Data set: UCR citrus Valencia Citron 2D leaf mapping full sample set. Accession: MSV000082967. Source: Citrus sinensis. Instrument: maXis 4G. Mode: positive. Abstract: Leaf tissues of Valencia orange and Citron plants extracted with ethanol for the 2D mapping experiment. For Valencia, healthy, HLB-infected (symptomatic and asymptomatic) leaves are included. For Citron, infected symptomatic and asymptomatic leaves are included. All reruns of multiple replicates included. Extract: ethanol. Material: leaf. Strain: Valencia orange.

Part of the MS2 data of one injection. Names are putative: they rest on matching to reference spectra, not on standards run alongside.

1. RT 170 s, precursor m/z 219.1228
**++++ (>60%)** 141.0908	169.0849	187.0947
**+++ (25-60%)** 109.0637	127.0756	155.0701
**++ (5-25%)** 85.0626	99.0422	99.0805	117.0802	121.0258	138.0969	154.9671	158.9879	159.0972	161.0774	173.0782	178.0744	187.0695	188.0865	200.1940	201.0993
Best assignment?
Likely formula C10H18O5 ([M+H]+, ion C10H19O5+). (p = 0.96).
Assigned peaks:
- 187.0947 C9H15O4+ loss of CH4O
- 169.0849 C9H13O3+ loss of CH6O2
- 155.0701 C8H11O3+ loss of C2H8O2
- 141.0908 C8H13O2+ loss of C2H6O3
- 127.0756 C7H11O2+ loss of C3H8O3
- 109.0637 C7H9O+ loss of C3H10O4
- 99.0805 C6H11O+ loss of C4H8O4

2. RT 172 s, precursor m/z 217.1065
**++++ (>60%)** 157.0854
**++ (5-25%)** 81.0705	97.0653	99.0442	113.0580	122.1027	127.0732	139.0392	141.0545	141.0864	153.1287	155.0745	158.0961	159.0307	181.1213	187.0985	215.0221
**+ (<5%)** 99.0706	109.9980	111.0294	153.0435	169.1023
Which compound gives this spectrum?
Composition C10H17O5+; not identified further. Another ion of the same compound would help confirm this. (p = 0.94).
Assigned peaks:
- 157.0854 C8H13O3+ loss of C2H4O2
- 141.0545 C7H9O3+ loss of C3H8O2
- 139.0392 C7H7O3+ loss of C3H10O2
- 111.0294 C2H7O5+ loss of C8H10
- 99.0442 C5H7O2+ loss of C5H10O3
- 97.0653 C6H9O+ loss of C4H8O4
- 81.0705 C6H9+ loss of C4H8O5

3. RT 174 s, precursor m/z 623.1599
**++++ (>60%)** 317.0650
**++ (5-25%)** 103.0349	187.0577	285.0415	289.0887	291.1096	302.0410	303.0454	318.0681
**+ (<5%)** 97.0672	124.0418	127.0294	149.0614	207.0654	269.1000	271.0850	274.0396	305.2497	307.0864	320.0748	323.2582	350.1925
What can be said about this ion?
Likely formula C28H30O16 ([M+H]+, ion C28H31O16+). (p = 0.97).
Assigned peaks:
- 317.0650 C16H13O7+
- 307.0864 C8H19O12+
- 289.0887 C12H17O8+
- 207.0654 C11H11O4+
Ranked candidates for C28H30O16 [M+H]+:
- COc1cc(-c2oc3cc(O)cc(O)c3c(=O)c2OC2OC(COC(=O)CC(C)(O)CC(=O)O)C(O)C(O)C2O)ccc1O: 0.44
- something else: 0.56

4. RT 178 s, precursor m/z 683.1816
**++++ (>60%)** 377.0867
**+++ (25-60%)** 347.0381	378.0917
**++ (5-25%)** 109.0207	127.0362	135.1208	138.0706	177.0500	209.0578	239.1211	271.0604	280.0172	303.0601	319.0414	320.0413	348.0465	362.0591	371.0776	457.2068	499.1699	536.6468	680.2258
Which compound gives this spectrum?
Composition C30H35O18+; not identified further. (p = 0.93).
Assigned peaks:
- 377.0867 C18H17O9+
- 371.0776 C19H15O8+
- 347.0381 C16H11O9+
- 319.0414 C15H11O8+
- 271.0604 C15H11O5+
- 209.0578 C14H9O2+

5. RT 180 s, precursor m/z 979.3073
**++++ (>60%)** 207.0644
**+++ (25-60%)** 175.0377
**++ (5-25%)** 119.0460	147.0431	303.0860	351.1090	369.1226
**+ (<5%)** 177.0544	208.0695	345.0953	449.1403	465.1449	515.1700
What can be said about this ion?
Likely formula C45H54O24 ([M+H]+, ion C45H55O24+). (p = 0.96).
Assigned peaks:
- 351.1090 C17H19O8+
- 303.0860 C16H15O6+
- 207.0644 C11H11O4+
- 175.0377 C10H7O3+
- 147.0431 C9H7O2+

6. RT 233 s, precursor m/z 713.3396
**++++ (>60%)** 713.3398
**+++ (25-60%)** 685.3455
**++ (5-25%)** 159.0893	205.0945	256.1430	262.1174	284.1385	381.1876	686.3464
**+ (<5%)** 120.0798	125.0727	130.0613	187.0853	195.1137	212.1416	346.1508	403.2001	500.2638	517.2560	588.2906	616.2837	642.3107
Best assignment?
Likely formula C37H44N8O7 ([M+H]+, ion C37H45N8O7+). Likely class: Carboxylic acids and derivatives. (p = 0.94).
Assigned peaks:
- 713.3398 C37H45N8O7+ (precursor)
- 685.3455 C36H45N8O6+ loss of CO
- 616.2837 C32H38N7O6+ loss of C5H7NO
- 346.1508 C16H20N5O4+
- 284.1385 C16H18N3O2+
- 262.1174 C13H16N3O3+
- 256.1430 C15H18N3O+
- 212.1416 C15H18N+
- 195.1137 C10H15N2O2+
- 187.0853 C11H11N2O+
- 130.0613 C4H8N3O2+
- 120.0798 C8H10N+
Ranked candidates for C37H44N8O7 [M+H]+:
- CC1NC(=O)CNC(=O)CNC(=O)C(Cc2ccccc2)NC(=O)C(Cc2c[nH]c3ccccc23)NC(=O)C2CCCN2C(=O)C2CCCN2C1=O (in silico): 0.21
- something else: 0.79

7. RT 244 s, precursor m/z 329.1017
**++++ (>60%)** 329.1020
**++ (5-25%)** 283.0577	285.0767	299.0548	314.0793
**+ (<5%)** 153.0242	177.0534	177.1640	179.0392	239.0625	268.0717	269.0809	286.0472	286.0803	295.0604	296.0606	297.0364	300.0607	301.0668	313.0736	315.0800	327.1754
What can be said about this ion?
Likely formula C18H16O6 ([M+H]+, ion C18H17O6+). Likely class: Flavonoids. (p = 0.90).
Assigned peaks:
- 329.1020 C18H17O6+ (precursor)
- 299.0548 C16H11O6+ loss of C2H6
- 295.0604 C17H11O5+ loss of CH6O
- 285.0767 C16H13O5+ loss of C2H4O
- 283.0577 C16H11O5+ loss of C2H6O
- 269.0809 C16H13O4+ loss of C2H4O2
- 177.0534 C10H9O3+ loss of C8H8O3
Ranked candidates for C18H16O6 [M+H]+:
- 6-hydroxy-2-(2,3,4-trimethoxyphenyl)chromen-4-one, COc1ccc(-c2cc(=O)c3cc(O)ccc3o2)c(OC)c1OC: 0.07
- 4'-Hydroxy-5,6,7-trimethoxyflavone, COc1cc2oc(-c3ccc(O)cc3)cc(=O)c2c(OC)c1OC: 0.07
- 7-hydroxy-2-(2,3,4-trimethoxyphenyl)chromen-4-one, COc1ccc(-c2cc(=O)c3ccc(O)cc3o2)c(OC)c1OC: 0.06
- 5-hydroxy-2-(2,3,4-trimethoxyphenyl)chromen-4-one, COc1ccc(-c2cc(=O)c3c(O)cccc3o2)c(OC)c1OC: 0.05
- something else: 0.75

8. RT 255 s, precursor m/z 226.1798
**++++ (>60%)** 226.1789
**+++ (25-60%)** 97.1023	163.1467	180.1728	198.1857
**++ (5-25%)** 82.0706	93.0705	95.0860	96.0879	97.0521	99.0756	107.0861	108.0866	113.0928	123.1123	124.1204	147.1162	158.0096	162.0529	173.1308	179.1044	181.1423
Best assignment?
Composition C13H24NO2+; not identified further. (p = 0.97).
Assigned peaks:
- 226.1789 C13H24NO2+ (precursor)
- 198.1857 C12H24NO+ loss of CO
- 180.1728 C12H22N+ loss of CH2O2
- 173.1308 C13H17+ loss of 2 H2O + NH3
- 163.1467 C12H19+ loss of CH5NO2
- 147.1162 C11H15+ loss of C2H9NO2
- 107.0861 C8H11+ loss of C5H13NO2
- 95.0860 C7H11+ loss of C6H13NO2
- 93.0705 C7H9+ loss of C6H15NO2

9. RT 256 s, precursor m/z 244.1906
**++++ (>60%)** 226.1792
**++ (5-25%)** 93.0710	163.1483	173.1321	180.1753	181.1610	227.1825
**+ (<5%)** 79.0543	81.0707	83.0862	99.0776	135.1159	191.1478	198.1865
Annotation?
Likely formula C13H25NO3 ([M+H]+, ion C13H26NO3+). (p = 0.95).
Assigned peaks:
- 226.1792 C13H24NO2+ loss of H2O
- 180.1753 C12H22N+ loss of CH2O2 + H2O
- 173.1321 C13H17+ loss of H9NO3
- 163.1483 C12H19+ loss of CH7NO3
- 135.1159 C10H15+ loss of C3H11NO3
- 83.0862 C6H11+ loss of C7H15NO3
- 81.0707 C6H9+ loss of C7H17NO3
- 79.0543 C6H7+ loss of C7H19NO3

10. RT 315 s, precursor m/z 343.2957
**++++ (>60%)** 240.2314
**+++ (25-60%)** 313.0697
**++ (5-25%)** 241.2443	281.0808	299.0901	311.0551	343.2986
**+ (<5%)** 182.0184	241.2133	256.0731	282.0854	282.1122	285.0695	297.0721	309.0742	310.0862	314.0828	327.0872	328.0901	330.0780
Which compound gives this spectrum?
Composition C19H39N2O3+; not identified further. Likely class: Carboxylic acids and derivatives. (p = 0.99).
Assigned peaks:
- 343.2986 C19H39N2O3+ (precursor)
- 240.2314 C15H30NO+ loss of C4H9NO2

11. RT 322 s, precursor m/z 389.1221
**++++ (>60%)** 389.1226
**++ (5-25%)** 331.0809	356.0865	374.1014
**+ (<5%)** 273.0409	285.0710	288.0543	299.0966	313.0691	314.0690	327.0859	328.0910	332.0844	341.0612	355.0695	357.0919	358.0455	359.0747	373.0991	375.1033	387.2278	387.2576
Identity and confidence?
[M+H]+ of C20H20O8. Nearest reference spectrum Artemetin, COc1ccc(-c2oc3cc(OC)c(OC)c(O)c3c(=O)c2OC)cc1OC; the fit is partial, so an isomer is as likely. Belongs to Phenylpropanoids and polyketides > Flavonoids.
Assigned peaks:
- 389.1226 C20H21O8+ (precursor)
- 359.0747 C18H15O8+ loss of C2H6
- 331.0809 C17H15O7+ loss of C3H6O
- 327.0859 C18H15O6+ loss of C2H6O2
- 313.0691 C17H13O6+ loss of C3H8O2

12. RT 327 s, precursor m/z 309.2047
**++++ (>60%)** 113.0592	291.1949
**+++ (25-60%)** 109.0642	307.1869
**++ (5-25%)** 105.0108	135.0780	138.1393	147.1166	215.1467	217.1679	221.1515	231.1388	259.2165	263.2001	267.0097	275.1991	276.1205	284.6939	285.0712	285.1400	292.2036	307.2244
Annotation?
Best ion formula, uncertain: C18H29O4+. (p = 0.59).
Assigned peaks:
- 291.1949 C18H27O3+ loss of H2O
- 263.2001 C17H27O2+ loss of CH2O2
- 231.1388 C15H19O2+ loss of C3H10O2
- 221.1515 C14H21O2+ loss of C4H8O2
- 147.1166 C11H15+ loss of C7H14O4
- 113.0592 C6H9O2+ loss of C12H20O2
- 109.0642 C7H9O+

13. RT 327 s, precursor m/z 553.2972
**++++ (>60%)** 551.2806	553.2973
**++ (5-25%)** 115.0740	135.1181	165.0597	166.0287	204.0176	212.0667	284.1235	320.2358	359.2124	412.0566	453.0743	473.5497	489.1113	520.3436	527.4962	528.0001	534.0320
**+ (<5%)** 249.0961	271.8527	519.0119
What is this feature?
Unknown.

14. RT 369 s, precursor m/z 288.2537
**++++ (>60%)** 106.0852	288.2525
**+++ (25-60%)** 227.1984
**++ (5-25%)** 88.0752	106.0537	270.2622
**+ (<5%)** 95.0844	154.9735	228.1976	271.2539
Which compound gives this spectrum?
Lauryl diethanolamide, CCCCCCCCCCCC(=O)N(CCO)CCO or a close isomer (C16H33NO3, [M+H]+). (p = 0.96).
Assigned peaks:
- 288.2525 C16H34NO3+ (precursor)
- 227.1984 C14H27O2+ loss of C2H7NO
- 106.0852 C4H12NO2+ loss of C12H22O
- 88.0752 C4H10NO+
Ranked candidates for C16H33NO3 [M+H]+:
- Lauryl diethanolamide, CCCCCCCCCCCC(=O)N(CCO)CCO: 0.15
- something else: 0.85

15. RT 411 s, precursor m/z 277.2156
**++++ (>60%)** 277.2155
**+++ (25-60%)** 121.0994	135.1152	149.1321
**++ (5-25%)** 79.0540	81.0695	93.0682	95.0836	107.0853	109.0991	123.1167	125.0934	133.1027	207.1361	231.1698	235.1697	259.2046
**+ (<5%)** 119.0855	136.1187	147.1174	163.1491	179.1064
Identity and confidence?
Composition C18H29O2+; not identified further. Likely class: Fatty Acyls. (p = 1.00).
Assigned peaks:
- 277.2155 C18H29O2+ (precursor)
- 259.2046 C18H27O+ loss of H2O
- 235.1697 C15H23O2+ loss of C3H6
- 207.1361 C13H19O2+ loss of C5H10
- 179.1064 C11H15O2+ loss of C7H14
- 149.1321 C11H17+ loss of C7H12O2
- 147.1174 C11H15+ loss of C7H14O2
- 135.1152 C10H15+ loss of C8H14O2
- 123.1167 C9H15+ loss of C9H14O2
- 119.0855 C9H11+ loss of C9H18O2
- 107.0853 C8H11+ loss of C10H18O2
- 81.0695 C6H9+ loss of C12H20O2
- 79.0540 C6H7+ loss of C12H22O2

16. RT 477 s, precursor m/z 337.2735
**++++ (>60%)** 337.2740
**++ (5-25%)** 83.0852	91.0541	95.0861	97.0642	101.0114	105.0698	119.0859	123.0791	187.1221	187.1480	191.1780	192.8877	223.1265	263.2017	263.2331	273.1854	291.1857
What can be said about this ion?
Composition C21H37O3+; not identified further. Possibly formed in the source. (p = 0.94).
Assigned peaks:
- 337.2740 C21H37O3+ (precursor)
- 263.2017 C17H27O2+ loss of C4H10O
- 191.1780 C14H23+ loss of C7H14O3
- 123.0791 C8H11O+
- 119.0859 C9H11+
- 105.0698 C8H9+
- 97.0642 C6H9O+
- 95.0861 C7H11+
- 91.0541 C7H7+
- 83.0852 C6H11+

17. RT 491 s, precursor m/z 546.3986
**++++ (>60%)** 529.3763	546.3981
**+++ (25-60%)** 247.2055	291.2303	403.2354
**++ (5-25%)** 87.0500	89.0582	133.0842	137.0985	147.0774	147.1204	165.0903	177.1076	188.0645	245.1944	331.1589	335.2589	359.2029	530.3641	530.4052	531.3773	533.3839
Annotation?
Likely formula C29H52O8 ([M+NH4]+, ion C29H56NO8+). (p = 0.91).
Assigned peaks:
- 546.3981 C29H56NO8+ (precursor)
- 530.3641 C28H52NO8+ loss of CH4
- 529.3763 C29H53O8+ loss of NH3
- 359.2029 C18H31O7+ loss of C11H25NO
- 291.2303 C19H31O2+
- 247.2055 C17H27O+
- 165.0903 C10H13O2+
Ranked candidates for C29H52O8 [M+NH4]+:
- CCCCCCC(C)(C)c1ccc(OCCOCCOCCOCCOCCOCCOCCO)cc1: 0.30
- CCCCCCCCCc1ccc(OCCOCCOCCOCCOCCOCCOCCO)cc1: 0.15
- CCC(C)CCC(CC)c1ccc(OCCOCCOCCOCCOCCOCCOCCO)cc1: 0.05
- CC(C)CCCCCCc1ccc(OCCOCCOCCOCCOCCOCCOCCO)cc1: 0.04
- something else: 0.46

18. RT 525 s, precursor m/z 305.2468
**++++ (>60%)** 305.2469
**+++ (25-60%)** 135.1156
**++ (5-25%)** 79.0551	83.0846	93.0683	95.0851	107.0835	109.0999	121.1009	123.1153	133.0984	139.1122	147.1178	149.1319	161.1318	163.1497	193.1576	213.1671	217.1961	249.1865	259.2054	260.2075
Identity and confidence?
Composition C20H33O2+; not identified further. (p = 1.00).
Assigned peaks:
- 305.2469 C20H33O2+ (precursor)
- 259.2054 C18H27O+ loss of C2H6O
- 217.1961 C16H25+ loss of C4H8O2
- 193.1576 C13H21O+ loss of C7H12O
- 161.1318 C12H17+ loss of C8H16O2
- 149.1319 C11H17+ loss of C9H16O2
- 147.1178 C11H15+ loss of C9H18O2
- 139.1122 C9H15O+ loss of C11H18O
- 135.1156 C10H15+ loss of C10H18O2
- 123.1153 C9H15+ loss of C11H18O2
- 121.1009 C9H13+ loss of C11H20O2
- 109.0999 C8H13+ loss of C12H20O2
- 95.0851 C7H11+
- 93.0683 C7H9+
- 83.0846 C6H11+
- 79.0551 C6H7+

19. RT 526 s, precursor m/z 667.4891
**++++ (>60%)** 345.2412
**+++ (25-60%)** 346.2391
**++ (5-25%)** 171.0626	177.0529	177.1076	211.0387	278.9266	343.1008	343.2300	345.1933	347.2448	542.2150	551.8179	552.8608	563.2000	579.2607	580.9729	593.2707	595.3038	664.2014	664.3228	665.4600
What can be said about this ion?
Unassigned.

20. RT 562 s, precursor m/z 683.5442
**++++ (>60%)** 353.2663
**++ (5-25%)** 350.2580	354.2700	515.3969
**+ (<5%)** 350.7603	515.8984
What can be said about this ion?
Composition C38H76NaO8+; not identified further. (p = 0.99).
Assigned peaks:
- 515.3969 C29H55O7+ loss of C9H21NaO

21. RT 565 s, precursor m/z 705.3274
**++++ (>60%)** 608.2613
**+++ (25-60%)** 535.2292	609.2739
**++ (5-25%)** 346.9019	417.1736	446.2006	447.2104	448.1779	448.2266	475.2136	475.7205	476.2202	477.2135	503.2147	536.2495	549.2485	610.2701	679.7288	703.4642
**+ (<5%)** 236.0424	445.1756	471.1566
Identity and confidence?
Unassigned.

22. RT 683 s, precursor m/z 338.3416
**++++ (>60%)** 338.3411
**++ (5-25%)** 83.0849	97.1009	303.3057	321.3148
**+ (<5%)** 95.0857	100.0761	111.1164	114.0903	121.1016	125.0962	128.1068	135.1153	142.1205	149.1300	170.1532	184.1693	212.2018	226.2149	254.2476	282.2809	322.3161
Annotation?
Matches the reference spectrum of FA 22:1 amide: C22H43NO, ion [M+H]+.
Assigned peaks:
- 338.3411 C22H44NO+ (precursor)
- 321.3148 C22H41O+ loss of NH3
- 303.3057 C22H39+ loss of H2O + NH3
- 254.2476 C16H32NO+ loss of C6H12
- 226.2149 C14H28NO+ loss of C8H16
- 212.2018 C13H26NO+ loss of C9H18
- 184.1693 C11H22NO+ loss of C11H22
- 170.1532 C10H20NO+ loss of C12H24
- 135.1153 C10H15+
- 128.1068 C7H14NO+
- 125.0962 C8H13O+
- 121.1016 C9H13+
- 114.0903 C6H12NO+
- 111.1164 C8H15+
- 100.0761 C5H10NO+
- 97.1009 C7H13+
- 95.0857 C7H11+
- 83.0849 C6H11+
